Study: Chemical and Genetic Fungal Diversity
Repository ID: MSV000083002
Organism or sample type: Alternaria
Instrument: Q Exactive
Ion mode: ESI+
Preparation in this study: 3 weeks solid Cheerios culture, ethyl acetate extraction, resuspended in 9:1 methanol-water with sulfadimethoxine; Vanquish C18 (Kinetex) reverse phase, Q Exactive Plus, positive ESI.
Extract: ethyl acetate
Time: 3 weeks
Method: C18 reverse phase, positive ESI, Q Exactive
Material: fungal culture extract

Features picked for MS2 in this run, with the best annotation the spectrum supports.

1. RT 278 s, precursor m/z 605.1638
109.028/226(C6H5O2+) 151.038/999(C8H7O3+) 219.028/117(C11H7O5+) 237.039/144(C11H9O6+) 269.080/114(C16H13O4+) 273.075/210(C15H13O5+) 283.059/123(C16H11O5+) 287.090/124(C16H15O5+) 297.075/154(C17H13O5+) 301.070/565(C16H13O6+) 419.111/111(C24H19O7+) 445.090/245(C25H17O8+) 463.101/369(C25H19O9+) 569.142/142(C32H25O10+ loss of 2 H2O)
Interpretation: Likely formula C32H28O12 ([M+H]+, ion C32H29O12+). (p = 0.78)

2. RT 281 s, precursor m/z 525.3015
165.088/48(C8H14NaO2+) 185.042/432(C6H10NaO5+) 273.075/51 285.075/55 345.239/231(C20H34NaO3+) 363.249/999(C20H36NaO4+) 364.253/111 445.291/45(C25H42NaO5+ loss of CH4O4) 463.302/72(C25H44NaO6+ loss of CH2O3) 469.007/45 507.291/66(C26H44NaO8+ loss of H2O) 525.303/877(C26H46NaO9+ precursor)
Interpretation: Likely formula C26H46O9 ([M+Na]+, ion C26H46NaO9+). Likely class: Prenol lipids. (p = 0.97)

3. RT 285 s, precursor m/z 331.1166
229.085/102(C14H13O3+) 257.080/109(C15H13O4+ loss of C3H6O2) 258.088/86 259.095/105(C15H15O4+ loss of C3H4O2) 271.059/51(C15H11O5+ loss of C3H8O) 273.075/115(C15H13O5+ loss of C3H6O) 285.075/999(C16H13O5+ loss of C2H6O) 286.079/95 301.070/125(C16H13O6+ loss of C2H6) 303.086/598(C16H15O6+ loss of C2H4) 304.089/49 313.069/58 314.047/479 331.116/74(C18H19O6+ precursor)
Interpretation: Likely formula C18H18O6 ([M+H]+, ion C18H19O6+). (p = 0.97)
